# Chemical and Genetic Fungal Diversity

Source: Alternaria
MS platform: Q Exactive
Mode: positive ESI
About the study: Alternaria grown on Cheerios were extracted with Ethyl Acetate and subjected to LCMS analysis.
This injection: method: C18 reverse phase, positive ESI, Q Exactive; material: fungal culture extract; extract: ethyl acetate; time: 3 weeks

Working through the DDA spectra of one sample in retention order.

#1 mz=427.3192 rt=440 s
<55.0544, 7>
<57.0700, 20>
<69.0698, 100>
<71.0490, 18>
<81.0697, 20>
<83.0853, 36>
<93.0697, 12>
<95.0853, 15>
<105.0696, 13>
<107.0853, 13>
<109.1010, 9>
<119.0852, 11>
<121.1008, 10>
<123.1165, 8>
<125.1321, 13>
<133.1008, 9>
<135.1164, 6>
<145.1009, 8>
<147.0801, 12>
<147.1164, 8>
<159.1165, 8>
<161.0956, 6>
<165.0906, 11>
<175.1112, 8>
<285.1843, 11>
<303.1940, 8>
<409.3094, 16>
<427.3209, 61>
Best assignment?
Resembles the [M+H]+ spectrum of Ergosterol peroxide (CC(C)C(C)C=CC(C)C1CCC2C1(C)CCC1C23C=CC2(CC(O)CCC12C)OO3, m/z 429.3363); the precursor differs by -H2. So [M+H]+ of C28H42O3. The scaffold is a hypothesis.
Assigned peaks: m/z 427.3209 C28H43O3+ (precursor); m/z 409.3094 C28H41O2+ loss of H2O; m/z 175.1112 C12H15O+; m/z 161.0956 C11H13O+; m/z 159.1165 C12H15+; m/z 147.1164 C11H15+; m/z 147.0801 C10H11O+; m/z 145.1009 C11H13+; m/z 135.1164 C10H15+; m/z 123.1165 C9H15+; m/z 119.0852 C9H11+; m/z 109.1010 C8H13+; m/z 107.0853 C8H11+; m/z 105.0696 C8H9+; m/z 95.0853 C7H11+; m/z 93.0697 C7H9+; m/z 83.0853 C6H11+; m/z 81.0697 C6H9+; m/z 69.0698 C5H9+; m/z 57.0700 C4H9+; m/z 55.0544 C4H7+

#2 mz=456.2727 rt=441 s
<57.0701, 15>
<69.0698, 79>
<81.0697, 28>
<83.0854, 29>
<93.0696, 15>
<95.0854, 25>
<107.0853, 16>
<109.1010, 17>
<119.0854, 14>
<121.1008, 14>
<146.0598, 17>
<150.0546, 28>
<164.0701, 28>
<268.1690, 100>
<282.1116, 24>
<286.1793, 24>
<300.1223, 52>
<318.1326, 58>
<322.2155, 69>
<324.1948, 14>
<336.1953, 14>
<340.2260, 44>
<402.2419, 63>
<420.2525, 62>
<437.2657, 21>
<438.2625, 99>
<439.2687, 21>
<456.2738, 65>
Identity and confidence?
The ion is C27H38NO5+. (p = 0.99).
Assigned peaks: m/z 456.2738 C27H38NO5+ (precursor); m/z 438.2625 C27H36NO4+ loss of H2O; m/z 420.2525 C27H34NO3+ loss of 2 H2O; m/z 402.2419 C27H32NO2+ loss of 3 H2O; m/z 340.2260 C22H30NO2+; m/z 336.1953 C22H26NO2+; m/z 324.1948 C21H26NO2+; m/z 322.2155 C22H28NO+; m/z 318.1326 C17H20NO5+; m/z 300.1223 C17H18NO4+; m/z 286.1793 C18H24NO2+; m/z 282.1116 C17H16NO3+; m/z 268.1690 C18H22NO+; m/z 164.0701 C9H10NO2+; m/z 150.0546 C8H8NO2+; m/z 146.0598 C9H8NO+; m/z 119.0854 C9H11+; m/z 109.1010 C8H13+; m/z 107.0853 C8H11+; m/z 95.0854 C7H11+; m/z 93.0696 C7H9+; m/z 83.0854 C6H11+; m/z 81.0697 C6H9+; m/z 69.0698 C5H9+; m/z 57.0701 C4H9+

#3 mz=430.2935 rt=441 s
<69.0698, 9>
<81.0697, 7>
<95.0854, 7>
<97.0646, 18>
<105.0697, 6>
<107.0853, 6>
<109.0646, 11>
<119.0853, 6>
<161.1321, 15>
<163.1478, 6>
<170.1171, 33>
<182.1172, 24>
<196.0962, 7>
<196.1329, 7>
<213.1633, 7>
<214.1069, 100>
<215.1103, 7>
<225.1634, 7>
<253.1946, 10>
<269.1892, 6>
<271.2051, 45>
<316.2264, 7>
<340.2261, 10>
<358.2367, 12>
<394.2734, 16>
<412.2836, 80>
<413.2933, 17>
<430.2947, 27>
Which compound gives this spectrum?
C26H39NO4, [M+H]+: CCC(C)c1c(O)c(C(=O)C2C3C(C)CC(C)CC3C=CC2C2(C)OC2C)c(O)n1C or an isomer (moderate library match).
Assigned peaks: m/z 430.2947 C26H40NO4+ (precursor); m/z 412.2836 C26H38NO3+ loss of H2O; m/z 394.2734 C26H36NO2+ loss of 2 H2O; m/z 358.2367 C22H32NO3+ loss of C4H8O; m/z 340.2261 C22H30NO2+ loss of C4H10O2; m/z 316.2264 C20H30NO2+; m/z 225.1634 C17H21+; m/z 214.1069 C10H16NO4+; m/z 213.1633 C16H21+; m/z 196.1329 C11H18NO2+; m/z 196.0962 C10H14NO3+; m/z 182.1172 C10H16NO2+; m/z 170.1171 C9H16NO2+; m/z 163.1478 C12H19+; m/z 161.1321 C12H17+; m/z 119.0853 C9H11+; m/z 107.0853 C8H11+; m/z 105.0697 C8H9+; m/z 97.0646 C6H9O+; m/z 95.0854 C7H11+; m/z 81.0697 C6H9+; m/z 69.0698 C5H9+

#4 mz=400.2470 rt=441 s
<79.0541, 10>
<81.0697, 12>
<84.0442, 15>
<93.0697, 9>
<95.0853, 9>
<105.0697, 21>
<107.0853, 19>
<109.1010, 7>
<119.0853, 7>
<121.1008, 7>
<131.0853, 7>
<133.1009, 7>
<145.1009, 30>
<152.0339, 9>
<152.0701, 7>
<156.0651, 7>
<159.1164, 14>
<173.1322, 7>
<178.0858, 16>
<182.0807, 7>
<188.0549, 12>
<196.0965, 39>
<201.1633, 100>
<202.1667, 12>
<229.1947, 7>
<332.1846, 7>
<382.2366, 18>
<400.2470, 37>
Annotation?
C24H33NO4, seen as [M+H]+. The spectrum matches Altersetin, CC=CC=CC1C=CC2CC(C)CCC2C1(C)C(O)=C1C(=O)C(C(C)O)N=C1O (MSI level 2). The isomer CC=CC=CC1C=CC2CC(C)CCC2C1(C)C(=O)c1c(O)[nH]c(C(C)O)c1O fits about as well. (Organoheterocyclic compounds > Pyrrolines).
Assigned peaks: m/z 400.2470 C24H34NO4+ (precursor); m/z 382.2366 C24H32NO3+ loss of H2O; m/z 332.1846 C19H26NO4+ loss of C5H8; m/z 201.1633 C15H21+; m/z 196.0965 C10H14NO3+; m/z 182.0807 C9H12NO3+; m/z 178.0858 C10H12NO2+; m/z 173.1322 C13H17+; m/z 159.1164 C12H15+; m/z 156.0651 C7H10NO3+; m/z 152.0701 C8H10NO2+; m/z 152.0339 C7H6NO3+; m/z 145.1009 C11H13+; m/z 131.0853 C10H11+; m/z 119.0853 C9H11+; m/z 109.1010 C8H13+; m/z 107.0853 C8H11+; m/z 105.0697 C8H9+; m/z 95.0853 C7H11+; m/z 93.0697 C7H9+; m/z 84.0442 C4H6NO+; m/z 81.0697 C6H9+; m/z 79.0541 C6H7+

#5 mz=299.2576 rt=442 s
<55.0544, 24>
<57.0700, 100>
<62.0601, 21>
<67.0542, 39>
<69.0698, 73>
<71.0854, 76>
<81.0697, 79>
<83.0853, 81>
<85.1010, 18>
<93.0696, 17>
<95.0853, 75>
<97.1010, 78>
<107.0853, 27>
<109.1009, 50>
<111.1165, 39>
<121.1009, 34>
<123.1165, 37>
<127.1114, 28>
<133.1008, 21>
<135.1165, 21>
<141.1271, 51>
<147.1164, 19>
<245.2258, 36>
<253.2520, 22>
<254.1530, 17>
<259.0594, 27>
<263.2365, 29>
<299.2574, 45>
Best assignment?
The ion is C18H35O3+. Likely class: Fatty Acyls. (p = 1.00).
Assigned peaks: m/z 299.2574 C18H35O3+ (precursor); m/z 263.2365 C18H31O+ loss of 2 H2O; m/z 253.2520 C17H33O+ loss of CH2O2; m/z 245.2258 C18H29+ loss of 3 H2O; m/z 147.1164 C11H15+; m/z 141.1271 C9H17O+; m/z 135.1165 C10H15+; m/z 127.1114 C8H15O+; m/z 123.1165 C9H15+; m/z 111.1165 C8H15+; m/z 109.1009 C8H13+; m/z 107.0853 C8H11+; m/z 97.1010 C7H13+; m/z 95.0853 C7H11+; m/z 93.0696 C7H9+; m/z 85.1010 C6H13+; m/z 83.0853 C6H11+; m/z 81.0697 C6H9+; m/z 71.0854 C5H11+; m/z 69.0698 C5H9+; m/z 67.0542 C5H7+; m/z 57.0700 C4H9+; m/z 55.0544 C4H7+

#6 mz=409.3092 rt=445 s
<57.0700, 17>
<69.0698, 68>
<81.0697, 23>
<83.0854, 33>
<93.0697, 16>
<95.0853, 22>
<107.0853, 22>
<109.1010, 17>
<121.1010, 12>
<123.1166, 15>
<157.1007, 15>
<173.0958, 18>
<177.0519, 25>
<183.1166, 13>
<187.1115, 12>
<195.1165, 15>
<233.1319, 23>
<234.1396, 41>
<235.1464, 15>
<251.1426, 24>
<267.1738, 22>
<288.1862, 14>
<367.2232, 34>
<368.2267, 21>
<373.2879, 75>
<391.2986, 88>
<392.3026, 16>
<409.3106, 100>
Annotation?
Tentative composition C28H41O2+. (p = 0.83).
Assigned peaks: m/z 409.3106 C28H41O2+ (precursor); m/z 391.2986 C28H39O+ loss of H2O; m/z 373.2879 C28H37+ loss of 2 H2O; m/z 267.1738 C19H23O+; m/z 251.1426 C18H19O+; m/z 234.1396 C18H18+•; m/z 195.1165 C15H15+; m/z 187.1115 C13H15O+; m/z 183.1166 C14H15+; m/z 173.0958 C12H13O+; m/z 157.1007 C12H13+; m/z 123.1166 C9H15+; m/z 109.1010 C8H13+; m/z 107.0853 C8H11+; m/z 95.0853 C7H11+; m/z 93.0697 C7H9+; m/z 83.0854 C6H11+; m/z 81.0697 C6H9+; m/z 69.0698 C5H9+; m/z 57.0700 C4H9+

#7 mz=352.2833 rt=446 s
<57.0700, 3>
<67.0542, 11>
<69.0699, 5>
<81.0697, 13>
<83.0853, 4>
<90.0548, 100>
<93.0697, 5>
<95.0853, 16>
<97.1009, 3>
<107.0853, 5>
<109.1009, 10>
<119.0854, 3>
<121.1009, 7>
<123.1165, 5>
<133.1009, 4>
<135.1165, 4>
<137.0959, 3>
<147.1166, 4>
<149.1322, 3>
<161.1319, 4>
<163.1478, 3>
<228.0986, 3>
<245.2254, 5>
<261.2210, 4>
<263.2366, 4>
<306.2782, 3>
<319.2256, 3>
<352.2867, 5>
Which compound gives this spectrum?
C21H37NO3, seen as [M+H]+: FA 18:2 amide of alanine. Class: N-acyl amide.
Assigned peaks: m/z 352.2867 C21H38NO3+ (precursor); m/z 263.2366 C18H31O+ loss of C3H7NO2; m/z 245.2254 C18H29+; m/z 163.1478 C12H19+; m/z 161.1319 C12H17+; m/z 149.1322 C11H17+; m/z 147.1166 C11H15+; m/z 135.1165 C10H15+; m/z 123.1165 C9H15+; m/z 119.0854 C9H11+; m/z 109.1009 C8H13+; m/z 107.0853 C8H11+; m/z 97.1009 C7H13+; m/z 95.0853 C7H11+; m/z 93.0697 C7H9+; m/z 90.0548 C3H8NO2+; m/z 83.0853 C6H11+; m/z 81.0697 C6H9+; m/z 69.0699 C5H9+; m/z 67.0542 C5H7+; m/z 57.0700 C4H9+

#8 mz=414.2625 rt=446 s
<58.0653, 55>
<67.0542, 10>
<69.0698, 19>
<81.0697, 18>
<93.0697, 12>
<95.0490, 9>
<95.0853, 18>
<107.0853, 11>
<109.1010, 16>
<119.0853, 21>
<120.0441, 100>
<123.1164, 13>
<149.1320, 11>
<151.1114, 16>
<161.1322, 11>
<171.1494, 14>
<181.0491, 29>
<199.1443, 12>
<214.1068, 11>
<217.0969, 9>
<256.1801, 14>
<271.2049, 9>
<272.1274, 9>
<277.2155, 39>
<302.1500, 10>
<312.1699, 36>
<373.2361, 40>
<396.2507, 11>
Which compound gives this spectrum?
The ion is C25H36NO4+. (p = 1.00).
Assigned peaks: m/z 373.2361 C23H33O4+ loss of C2H3N; m/z 302.1500 C18H22O4+•; m/z 277.2155 C18H29O2+; m/z 272.1274 C16H18NO3+; m/z 271.2049 C19H27O+; m/z 214.1068 C10H16NO4+; m/z 181.0491 C9H9O4+; m/z 161.1322 C12H17+; m/z 151.1114 C10H15O+; m/z 149.1320 C11H17+; m/z 123.1164 C9H15+; m/z 120.0441 C7H6NO+; m/z 119.0853 C9H11+; m/z 109.1010 C8H13+; m/z 107.0853 C8H11+; m/z 95.0853 C7H11+; m/z 95.0490 C6H7O+; m/z 93.0697 C7H9+; m/z 81.0697 C6H9+; m/z 69.0698 C5H9+; m/z 67.0542 C5H7+; m/z 58.0653 C3H8N+

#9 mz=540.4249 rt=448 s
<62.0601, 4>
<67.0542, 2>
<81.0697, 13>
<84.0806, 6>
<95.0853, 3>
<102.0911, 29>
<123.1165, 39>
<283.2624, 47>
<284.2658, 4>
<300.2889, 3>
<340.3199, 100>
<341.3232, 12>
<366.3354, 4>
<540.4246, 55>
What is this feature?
The ion is C31H58NO6+. Likely class: Fatty Acyls. (p = 0.99).
Assigned peaks: m/z 540.4246 C31H58NO6+ (precursor); m/z 366.3354 C23H44NO2+; m/z 340.3199 C21H42NO2+; m/z 283.2624 C18H35O2+; m/z 123.1165 C9H15+; m/z 102.0911 C5H12NO+; m/z 84.0806 C5H10N+; m/z 81.0697 C6H9+; m/z 62.0601 C2H8NO+

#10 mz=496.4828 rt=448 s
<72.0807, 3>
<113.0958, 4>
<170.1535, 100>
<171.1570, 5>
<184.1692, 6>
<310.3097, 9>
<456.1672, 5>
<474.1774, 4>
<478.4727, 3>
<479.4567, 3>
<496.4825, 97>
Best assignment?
Likely formula C30H61N3O2 ([M+H]+, ion C30H62N3O2+). Likely class: Fatty Acyls. (p = 0.92).
Possible structures for C30H61N3O2 [M+H]+ (probability): CCCCCCCCCCCCCCCC(=O)NCCCCNCCCNC(=O)CCCCCC (in silico) 11%; something else 89%
Assigned peaks: m/z 496.4825 C30H62N3O2+ (precursor); m/z 310.3097 C20H40NO+; m/z 184.1692 C11H22NO+; m/z 170.1535 C10H20NO+; m/z 113.0958 C7H13O+

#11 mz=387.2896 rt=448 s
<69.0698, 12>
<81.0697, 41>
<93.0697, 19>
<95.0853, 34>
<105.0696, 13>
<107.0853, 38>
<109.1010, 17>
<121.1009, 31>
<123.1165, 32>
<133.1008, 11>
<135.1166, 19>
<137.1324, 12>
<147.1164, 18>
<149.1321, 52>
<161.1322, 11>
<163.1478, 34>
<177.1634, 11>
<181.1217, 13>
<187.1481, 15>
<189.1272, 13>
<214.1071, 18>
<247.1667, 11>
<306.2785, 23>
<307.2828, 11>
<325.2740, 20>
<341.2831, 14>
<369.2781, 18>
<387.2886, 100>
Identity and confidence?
The ion is C25H39O3+. (p = 1.00).
Assigned peaks: m/z 387.2886 C25H39O3+ (precursor); m/z 369.2781 C25H37O2+ loss of H2O; m/z 341.2831 C24H37O+ loss of CH2O2; m/z 189.1272 C13H17O+; m/z 187.1481 C14H19+; m/z 181.1217 C11H17O2+; m/z 177.1634 C13H21+; m/z 163.1478 C12H19+; m/z 161.1322 C12H17+; m/z 149.1321 C11H17+; m/z 147.1164 C11H15+; m/z 137.1324 C10H17+; m/z 135.1166 C10H15+; m/z 123.1165 C9H15+; m/z 109.1010 C8H13+; m/z 107.0853 C8H11+; m/z 105.0696 C8H9+; m/z 95.0853 C7H11+; m/z 93.0697 C7H9+; m/z 81.0697 C6H9+; m/z 69.0698 C5H9+

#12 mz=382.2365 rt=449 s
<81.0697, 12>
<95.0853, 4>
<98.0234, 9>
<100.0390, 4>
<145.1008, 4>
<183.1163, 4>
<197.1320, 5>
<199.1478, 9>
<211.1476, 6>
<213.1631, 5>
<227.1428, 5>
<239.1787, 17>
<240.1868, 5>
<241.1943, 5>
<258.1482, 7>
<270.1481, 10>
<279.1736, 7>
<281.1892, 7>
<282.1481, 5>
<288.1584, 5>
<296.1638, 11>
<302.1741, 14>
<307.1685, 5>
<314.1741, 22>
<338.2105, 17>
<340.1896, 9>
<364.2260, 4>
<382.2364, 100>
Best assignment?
The ion is C24H32NO3+. (p = 1.00).
Assigned peaks: m/z 382.2364 C24H32NO3+ (precursor); m/z 364.2260 C24H30NO2+ loss of H2O; m/z 340.1896 C21H26NO3+ loss of C3H6; m/z 338.2105 C22H28NO2+ loss of C2H4O; m/z 314.1741 C19H24NO3+ loss of C5H8; m/z 307.1685 C21H23O2+ loss of C3H9NO; m/z 302.1741 C18H24NO3+ loss of C6H8; m/z 296.1638 C19H22NO2+ loss of C5H10O; m/z 288.1584 C17H22NO3+ loss of C7H10; m/z 282.1481 C18H20NO2+; m/z 281.1892 C20H25O+; m/z 279.1736 C20H23O+; m/z 270.1481 C17H20NO2+; m/z 258.1482 C16H20NO2+; m/z 241.1943 C18H25+; m/z 240.1868 C18H24+•; m/z 239.1787 C18H23+; m/z 227.1428 C16H19O+; m/z 213.1631 C16H21+; m/z 211.1476 C16H19+; m/z 199.1478 C15H19+; m/z 197.1320 C15H17+; m/z 183.1163 C14H15+; m/z 145.1008 C11H13+; m/z 100.0390 C4H6NO2+; m/z 98.0234 C4H4NO2+; m/z 95.0853 C7H11+; m/z 81.0697 C6H9+
